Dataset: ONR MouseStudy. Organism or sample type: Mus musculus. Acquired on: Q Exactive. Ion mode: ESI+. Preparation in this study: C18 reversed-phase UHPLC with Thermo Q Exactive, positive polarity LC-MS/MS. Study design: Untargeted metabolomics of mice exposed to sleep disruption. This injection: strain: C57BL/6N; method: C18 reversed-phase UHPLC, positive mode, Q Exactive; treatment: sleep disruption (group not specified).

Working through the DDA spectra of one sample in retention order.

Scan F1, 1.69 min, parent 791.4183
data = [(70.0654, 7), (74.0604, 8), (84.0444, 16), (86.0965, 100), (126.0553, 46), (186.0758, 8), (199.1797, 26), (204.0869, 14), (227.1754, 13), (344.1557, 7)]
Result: Composition C33H59N8O14+; not identified further. (p = 0.94).
Peak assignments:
  70.0654 C4H8N+
  74.0604 C3H8NO+
  84.0444 C4H6NO+
  86.0965 C5H12N+
  126.0553 C6H8NO2+
  186.0758 C8H12NO4+
  199.1797 C11H23N2O+
  204.0869 C8H14NO5+
  227.1754 C12H23N2O2+

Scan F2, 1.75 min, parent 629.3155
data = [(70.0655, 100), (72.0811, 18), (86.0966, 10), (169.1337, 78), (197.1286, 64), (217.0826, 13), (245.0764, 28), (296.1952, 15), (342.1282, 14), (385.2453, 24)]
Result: C27H45N6O11+; most likely C27H44N6O11 as [M+H]+. No structure assigned. Class: Polypeptides. (p = 0.99).
Peak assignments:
  70.0655 C4H8N+
  72.0811 C4H10N+
  86.0966 C5H12N+
  169.1337 C9H17N2O+
  197.1286 C10H17N2O2+
  245.0764 C9H13N2O6+
Ranked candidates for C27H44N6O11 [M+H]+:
  CC(NC(=O)C(NC(=O)C(NC(=O)C1CCCN1C(=O)C(CCC(=O)O)NC(=O)C(N)CC(=O)O)C(C)C)C(C)C)C(=O)O (in silico) 13%
  none of these 87%

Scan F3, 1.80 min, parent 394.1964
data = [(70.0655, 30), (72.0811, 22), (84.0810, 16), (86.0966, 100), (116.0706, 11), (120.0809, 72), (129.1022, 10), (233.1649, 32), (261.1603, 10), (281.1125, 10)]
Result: C19H28N3O6+; most likely C19H27N3O6 as [M+H]+. No structure assigned. Class: Carboxylic acids and derivatives. (p = 0.97).
Peak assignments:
  70.0655 C4H8N+
  72.0811 C4H10N+
  84.0810 C5H10N+
  86.0966 C5H12N+
  116.0706 C5H10NO2+
  120.0809 C8H10N+
  129.1022 C6H13N2O+
  233.1649 C14H21N2O+ (C5H7NO5 lost)
  261.1603 C15H21N2O2+ (C4H7NO4 lost)
  281.1125 C13H17N2O5+ (C6H11NO lost)
Ranked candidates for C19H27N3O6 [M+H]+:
  Ile-Phe-Asp, CCC(C)C(N)C(=O)NC(Cc1ccccc1)C(=O)NC(CC(=O)O)C(=O)O 51%
  Leu-Phe-Asp, CC(C)CC(N)C(=O)NC(Cc1ccccc1)C(=O)NC(CC(=O)O)C(=O)O 9%
  none of these 40%

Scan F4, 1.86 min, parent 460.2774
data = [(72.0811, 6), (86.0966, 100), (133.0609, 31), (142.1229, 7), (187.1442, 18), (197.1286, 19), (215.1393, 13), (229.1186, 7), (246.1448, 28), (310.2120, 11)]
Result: C20H38N5O7+; most likely C20H37N5O7 as [M+H]+. No structure assigned. (p = 0.99).
Peak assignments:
  72.0811 C4H10N+
  86.0966 C5H12N+
  133.0609 C4H9N2O3+
  142.1229 C8H16NO+
  187.1442 C9H19N2O2+
  197.1286 C10H17N2O2+
  215.1393 C10H19N2O3+
  229.1186 C10H17N2O4+
  246.1448 C10H20N3O4+
  310.2120 C16H28N3O3+ (C4H10N2O4 lost)

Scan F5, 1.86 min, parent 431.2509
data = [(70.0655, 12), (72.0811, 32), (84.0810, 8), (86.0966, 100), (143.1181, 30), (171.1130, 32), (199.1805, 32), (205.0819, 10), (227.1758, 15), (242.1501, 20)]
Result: C19H35N4O7+; most likely C19H34N4O7 as [M+H]+. No structure assigned. (p = 0.93).
Peak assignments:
  70.0655 C4H8N+
  72.0811 C4H10N+
  84.0810 C5H10N+
  86.0966 C5H12N+
  143.1181 C7H15N2O+
  171.1130 C8H15N2O2+
  199.1805 C11H23N2O+
  205.0819 C7H13N2O5+
  227.1758 C12H23N2O2+
  242.1501 C11H20N3O3+ (C8H15NO4 lost)

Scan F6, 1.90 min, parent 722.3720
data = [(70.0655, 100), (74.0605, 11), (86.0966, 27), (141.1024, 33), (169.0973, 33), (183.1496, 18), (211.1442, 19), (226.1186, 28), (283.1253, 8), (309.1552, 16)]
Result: Composition C33H52N7O11+; not identified further. (p = 0.93).
Peak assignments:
  70.0655 C4H8N+
  74.0605 C3H8NO+
  86.0966 C5H12N+
  141.1024 C7H13N2O+
  169.0973 C8H13N2O2+
  183.1496 C10H19N2O+
  211.1442 C11H19N2O2+
  226.1186 C10H16N3O3+
  283.1253 C8H19N4O7+

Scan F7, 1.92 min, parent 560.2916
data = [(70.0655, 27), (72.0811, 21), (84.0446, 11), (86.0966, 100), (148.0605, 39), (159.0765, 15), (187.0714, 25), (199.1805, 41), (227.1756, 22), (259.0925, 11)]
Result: C24H42N5O10+; most likely C24H41N5O10 as [M+H]+. No structure assigned. Class: Polypeptides. (p = 0.98).
Peak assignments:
  70.0655 C4H8N+
  72.0811 C4H10N+
  84.0446 C4H6NO+
  86.0966 C5H12N+
  148.0605 C5H10NO4+
  159.0765 C6H11N2O3+
  187.0714 C7H11N2O4+
  199.1805 C11H23N2O+
  227.1756 C12H23N2O2+
  259.0925 C10H15N2O6+

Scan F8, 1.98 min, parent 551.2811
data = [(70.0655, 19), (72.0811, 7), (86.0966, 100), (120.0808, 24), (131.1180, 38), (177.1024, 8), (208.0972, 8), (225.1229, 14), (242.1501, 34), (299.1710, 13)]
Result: C25H39N6O8+; most likely C25H38N6O8 as [M+H]+. No structure assigned. Class: Polypeptides. (p = 0.99).
Peak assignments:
  70.0655 C4H8N+
  72.0811 C4H10N+
  86.0966 C5H12N+
  120.0808 C8H10N+
  131.1180 C6H15N2O+
  177.1024 C10H13N2O+
  208.0972 C11H14NO3+
  225.1229 C11H17N2O3+
  242.1501 C11H20N3O3+
Ranked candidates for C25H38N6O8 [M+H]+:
  CC(C)CC(N)C(=O)NC(CCC(N)=O)C(=O)NCC(=O)NC(Cc1ccccc1)C(=O)NC(CO)C(=O)O (in silico) 21%
  none of these 79%

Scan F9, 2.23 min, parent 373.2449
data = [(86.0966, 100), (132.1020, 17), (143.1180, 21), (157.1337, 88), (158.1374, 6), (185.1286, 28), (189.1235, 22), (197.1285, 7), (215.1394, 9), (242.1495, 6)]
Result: C17H33N4O5+; most likely C17H32N4O5 as [M+H]+. No structure assigned. (p = 0.98).
Peak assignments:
  86.0966 C5H12N+
  132.1020 C6H14NO2+
  143.1180 C7H15N2O+
  157.1337 C8H17N2O+
  185.1286 C9H17N2O2+ (C8H16N2O3 lost)
  189.1235 C8H17N2O3+ (C9H16N2O2 lost)
  197.1285 C10H17N2O2+ (C7H16N2O3 lost)
  215.1394 C10H19N2O3+ (C7H14N2O2 lost)
  242.1495 C11H20N3O3+ (C6H13NO2 lost)

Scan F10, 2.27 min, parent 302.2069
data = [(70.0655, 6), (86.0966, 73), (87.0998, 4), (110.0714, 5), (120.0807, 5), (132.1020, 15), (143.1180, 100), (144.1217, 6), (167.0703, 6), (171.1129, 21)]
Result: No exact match. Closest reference: ValylIsoleucine, CCC(C)C(NC(=O)C(N)C(C)C)C(=O)O ([M+H]+ 231.1703), shifted by +71.0371 (+C3H5NO). (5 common, 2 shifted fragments) Formula C14H27N3O4, [M+H]+. Treat the relationship as a lead only.
Peak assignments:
  70.0655 C4H8N+
  86.0966 C5H12N+
  132.1020 C6H14NO2+ (C8H14N2O2 lost)
  143.1180 C7H15N2O+ (C7H13NO3 lost)

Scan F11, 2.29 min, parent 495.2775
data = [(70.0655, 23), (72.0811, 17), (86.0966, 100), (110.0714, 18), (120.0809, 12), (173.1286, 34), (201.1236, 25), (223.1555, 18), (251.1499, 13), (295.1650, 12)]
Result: C24H39N4O7+; most likely C24H38N4O7 as [M+H]+. No structure assigned. Class: Polypeptides. (p = 0.98).
Peak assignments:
  70.0655 C4H8N+
  72.0811 C4H10N+
  86.0966 C5H12N+
  110.0714 C5H8N3+
  120.0809 C8H10N+
  173.1286 C8H17N2O2+
  201.1236 C9H17N2O3+
  223.1555 C11H19N4O+
  295.1650 C15H23N2O4+
Ranked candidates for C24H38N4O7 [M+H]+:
  CCC(C)C(NC(=O)C(N)CO)C(=O)NC(C(=O)NC(Cc1ccc(O)cc1)C(=O)O)C(C)CC (in silico) 6%
  CCC(C)C(NC(=O)C(N)CO)C(=O)NC(CC(C)C)C(=O)NC(Cc1ccc(O)cc1)C(=O)O (in silico) 4%
  none of these 90%

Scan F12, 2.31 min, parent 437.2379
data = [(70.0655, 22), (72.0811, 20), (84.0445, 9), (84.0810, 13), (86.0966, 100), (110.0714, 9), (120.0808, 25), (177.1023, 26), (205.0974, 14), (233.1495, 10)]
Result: C21H33N4O6+; most likely C21H32N4O6 as [M+H]+. No structure assigned. Class: Polypeptides. (p = 0.91).
Peak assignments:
  70.0655 C4H8N+
  72.0811 C4H10N+
  84.0445 C4H6NO+
  84.0810 C5H10N+
  86.0966 C5H12N+
  110.0714 C5H8N3+
  120.0808 C8H10N+
  177.1023 C10H13N2O+
  205.0974 C11H13N2O2+
  233.1495 C10H21N2O4+

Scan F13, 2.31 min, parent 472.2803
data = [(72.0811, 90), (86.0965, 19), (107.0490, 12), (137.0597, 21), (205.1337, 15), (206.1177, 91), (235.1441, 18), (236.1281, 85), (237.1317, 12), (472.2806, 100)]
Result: C26H38N3O5+; most likely C26H37N3O5 as [M+H]+. No structure assigned. Class: Phenols. (p = 0.94).
Peak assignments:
  72.0811 C4H10N+
  86.0965 C5H12N+
  107.0490 C7H7O+
  137.0597 C8H9O2+
  205.1337 C12H17N2O+
  206.1177 C12H16NO2+
  235.1441 C13H19N2O2+
  236.1281 C13H18NO3+
  472.2806 precursor
Ranked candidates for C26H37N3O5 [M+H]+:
  COc1cc(CCC(=O)NCCCN(CCCCN)C(=O)CCc2ccc(O)cc2)ccc1O (in silico) 12%
  COc1cc(CCC(=O)N(CCCCN)CCCNC(=O)CCc2ccc(O)cc2)ccc1O (in silico) 5%
  none of these 83%

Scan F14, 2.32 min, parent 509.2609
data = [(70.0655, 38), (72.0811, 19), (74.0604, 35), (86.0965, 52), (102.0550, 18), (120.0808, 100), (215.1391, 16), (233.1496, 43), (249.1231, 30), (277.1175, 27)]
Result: C24H37N4O8+; most likely C24H36N4O8 as [M+H]+. No structure assigned. (p = 0.95).
Peak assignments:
  70.0655 C4H8N+
  72.0811 C4H10N+
  74.0604 C3H8NO+
  86.0965 C5H12N+
  102.0550 C4H8NO2+
  120.0808 C8H10N+
  215.1391 C10H19N2O3+
  233.1496 C10H21N2O4+
  249.1231 C13H17N2O3+
  277.1175 C14H17N2O4+

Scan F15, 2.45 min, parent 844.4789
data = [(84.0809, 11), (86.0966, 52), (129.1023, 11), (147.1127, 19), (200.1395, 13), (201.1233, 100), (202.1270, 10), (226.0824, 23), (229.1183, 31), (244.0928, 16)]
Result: C37H66N9O13+; most likely C37H65N9O13 as [M+H]+. No structure assigned. (p = 0.94).
Peak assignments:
  84.0809 C5H10N+
  86.0966 C5H12N+
  129.1023 C6H13N2O+
  147.1127 C6H15N2O2+
  200.1395 C9H18N3O2+
  201.1233 C9H17N2O3+
  226.0824 C9H12N3O4+
  229.1183 C10H17N2O4+
  244.0928 C9H14N3O5+

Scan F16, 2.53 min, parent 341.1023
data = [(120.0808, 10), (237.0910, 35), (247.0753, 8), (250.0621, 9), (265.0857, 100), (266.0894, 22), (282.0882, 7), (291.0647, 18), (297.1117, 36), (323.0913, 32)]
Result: C19H17O6+; most likely C19H16O6 as [M+H]+. No structure assigned. (p = 0.96).
Peak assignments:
  237.0910 C16H13O2+ (C3H4O4 lost)
  247.0753 C17H11O2+ (C2H6O4 lost)
  265.0857 C17H13O3+ (C2H4O3 lost)
  291.0647 C18H11O4+ (CH6O2 lost)
  297.1117 C18H17O4+ (CO2 lost)
  323.0913 C19H15O5+ (H2O lost)

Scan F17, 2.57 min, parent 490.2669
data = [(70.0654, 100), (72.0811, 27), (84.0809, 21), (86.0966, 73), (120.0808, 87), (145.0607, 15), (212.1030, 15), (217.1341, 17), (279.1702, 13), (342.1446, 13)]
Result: C24H36N5O6+; most likely C24H35N5O6 as [M+H]+. No structure assigned. (p = 0.97).
Peak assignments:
  70.0654 C4H8N+
  72.0811 C4H10N+
  84.0809 C5H10N+
  86.0966 C5H12N+
  120.0808 C8H10N+
  145.0607 C5H9N2O3+
  212.1030 C9H14N3O3+
  217.1341 C13H17N2O+
  279.1702 C15H23N2O3+
  342.1446 C18H20N3O4+ (C6H16N2O2 lost)
Ranked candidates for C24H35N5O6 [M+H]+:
  CC(C)CC(NC(=O)C(Cc1ccccc1)NC(=O)C1CCCN1C(=O)C(N)CC(N)=O)C(=O)O (in silico) 8%
  CCC(C)C(NC(=O)C(Cc1ccccc1)NC(=O)C1CCCN1C(=O)C(N)CC(N)=O)C(=O)O (in silico) 6%
  none of these 86%

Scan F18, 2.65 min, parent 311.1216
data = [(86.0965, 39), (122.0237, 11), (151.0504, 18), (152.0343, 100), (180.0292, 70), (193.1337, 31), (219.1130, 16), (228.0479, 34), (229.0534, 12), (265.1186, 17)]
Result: C14H19N2O6+; most likely C14H18N2O6 as [M+H]+. No structure assigned. Class: Carboxylic acids and derivatives. (p = 0.91).
Peak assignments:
  86.0965 C5H12N+
  122.0237 C6H4NO2+ (C8H15NO4 lost)
  151.0504 C7H7N2O2+ (C7H12O4 lost)
  152.0343 C7H6NO3+ (C7H13NO3 lost)
  180.0292 C8H6NO4+ (C6H13NO2 lost)
  193.1337 C11H17N2O+ (C3H2O5 lost)
  219.1130 C12H15N2O2+ (C2H4O4 lost)
  265.1186 C13H17N2O4+ (CH2O2 lost)

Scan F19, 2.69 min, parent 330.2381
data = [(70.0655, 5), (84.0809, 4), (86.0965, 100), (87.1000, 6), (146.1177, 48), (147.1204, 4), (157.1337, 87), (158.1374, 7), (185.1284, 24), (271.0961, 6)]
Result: C16H32N3O4+; most likely C16H31N3O4 as [M+H]+. No structure assigned. Class: Polypeptides. (p = 0.97).
Peak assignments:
  70.0655 C4H8N+
  84.0809 C5H10N+
  86.0965 C5H12N+
  146.1177 C7H16NO2+ (C9H16N2O2 lost)
  157.1337 C8H17N2O+ (C8H15NO3 lost)
  185.1284 C9H17N2O2+ (C7H15NO2 lost)

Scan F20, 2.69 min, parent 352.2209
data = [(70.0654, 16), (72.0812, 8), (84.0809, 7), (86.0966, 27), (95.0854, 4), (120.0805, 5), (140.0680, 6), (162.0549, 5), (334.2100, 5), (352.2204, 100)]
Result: C16H31N3NaO4+; most likely C16H31N3O4 as [M+Na]+. No structure assigned. This ion alone may not settle the call. (p = 0.92).
Peak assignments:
  70.0654 C4H8N+
  72.0812 C4H10N+
  84.0809 C5H10N+
  86.0966 C5H12N+
  95.0854 C7H11+
  120.0805 C8H10N+
  140.0680 C5H11NNaO2+
  162.0549 C9H8NO2+ (C7H23N2NaO2 lost)
  334.2100 C16H29N3NaO3+ (H2O lost)
  352.2204 precursor
